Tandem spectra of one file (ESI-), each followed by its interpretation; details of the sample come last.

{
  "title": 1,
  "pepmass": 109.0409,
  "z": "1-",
  "data": [[67.0303, 999, "C3H3N2- (C2H2O lost)"], [109.0410, 563, "C5H5N2O- (precursor)"], [82.0300, 164, "C4H4NO- (HCN lost)"], [58.0302, 139], [72.9229, 121]]
}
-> Ion C5H5N2O-, likely [M-H]- of C5H6N2O; structure open. (p = 0.98). Observed at 101 s. Collision energy 77.
Chance of each structure for C5H6N2O [M-H]-: 0.36 N-[(Z)-2-cyanoethenyl]acetamide, CC(=O)NC=CC#N; 0.12 N-(1-cyanoethenyl)acetamide, C=C(C#N)NC(C)=O; 0.04 1-Acetylimidazole, CC(=O)n1ccnc1; 0.48 other

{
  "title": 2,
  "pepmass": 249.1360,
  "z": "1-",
  "data": [[169.0985, 999, "C8H13N2O2- (C4H4N2 lost)"], [67.0304, 191, "C3H3N2-"], [249.1375, 116, "C12H17N4O2- (precursor)"], [93.0461, 105, "C5H5N2-"], [125.1456, 95], [179.9753, 90]]
}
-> Ion C12H17N4O2-, likely [M-H]- of C12H18N4O2; structure open. Likely class: Carboxylic acids and derivatives. (p = 0.90). Observed at 101 s. Collision energy 77.
Chance of each structure for C12H18N4O2 [M-H]-: 0.22 Cyclo(histidyl-leucyl), CC(C)CC1NC(=O)C(Cc2cnc[nH]2)NC1=O; 0.03 3-butyl-6-(1H-imidazol-5-ylmethyl)piperazine-2,5-dione, CCCCC1NC(=O)C(Cc2cnc[nH]2)NC1=O; 0.75 other

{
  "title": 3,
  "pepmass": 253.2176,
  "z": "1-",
  "data": [[253.2175, 999, "C16H29O2- (precursor)"], [209.1549, 250, "C13H21O2- (C3H8 lost)"], [62.8909, 51], [59.9855, 49]]
}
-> Ion formula C16H29O2-; adduct and structure open. May be an in-source fragment. (p = 0.99). Observed at 102 s. Collision energy 77.

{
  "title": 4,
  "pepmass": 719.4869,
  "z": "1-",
  "data": [[253.2175, 999, "C16H29O2-"], [255.2332, 396, "C16H31O2-"], [78.9591, 251, "O3P-"], [152.9958, 103, "C3H6O5P-"], [281.2488, 63, "C18H33O2-"], [282.2532, 51], [719.4891, 47, "C38H72O10P- (precursor)"]]
}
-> PG 16:0_16:1, C38H73O10P, [M-H]-; phosphatidylglycerol (or its isomer BMP) by its class-specific fragments. Observed at 102 s. Collision energy 77.

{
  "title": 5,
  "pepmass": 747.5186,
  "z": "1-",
  "data": [[281.2487, 999, "C18H33O2-"], [255.2331, 342, "C16H31O2-"], [78.9592, 220, "O3P-"], [152.9962, 94, "C3H6O5P-"], [747.5180, 53, "C40H76O10P- (precursor)"], [253.2173, 45, "C16H29O2-"]]
}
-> PG 16:0_18:1, C40H77O10P, [M-H]-; phosphatidylglycerol (or its isomer BMP) by its class-specific fragments. Chain lengths come from the fragments; sn-positions and double-bond positions are open. Observed at 102 s. Collision energy 77.

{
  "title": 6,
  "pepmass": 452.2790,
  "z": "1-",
  "data": [[255.2332, 999, "C16H31O2-"], [78.9592, 188, "O3P-"], [196.0380, 93, "C5H11NO5P-"], [140.0123, 41, "C2H7NO4P-"]]
}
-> Level 3: LPE 16:0 | C21H44NO7P | [M-H]-. Observed at 102 s. Collision energy 77.

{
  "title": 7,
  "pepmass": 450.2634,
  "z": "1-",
  "data": [[253.2176, 999, "C16H29O2-"], [78.9592, 173, "O3P-"]]
}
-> Lipid: LPE 16:1 (C21H42NO7P, [M-H]-). Observed at 102 s. Collision energy 77.

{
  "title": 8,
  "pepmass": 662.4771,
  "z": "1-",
  "data": [[227.2019, 999, "C14H27O2-"], [255.2330, 421, "C16H31O2-"], [78.9592, 153, "O3P-"], [140.0122, 47, "C2H7NO4P-"]]
}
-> [M-H]- of PE 14:0_16:0, C35H70NO8P (rule-based lipid annotation). The spectrum gives chain length, not branching or attachment site. Observed at 103 s. Collision energy 77.

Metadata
Organism: Escherichia coli
MS platform: Thermo Orbitrap Exploris 240
This injection: material: bacterial cell pellet; dose: 4x MIC; strain: clinical isolate; time: 2 h
Title: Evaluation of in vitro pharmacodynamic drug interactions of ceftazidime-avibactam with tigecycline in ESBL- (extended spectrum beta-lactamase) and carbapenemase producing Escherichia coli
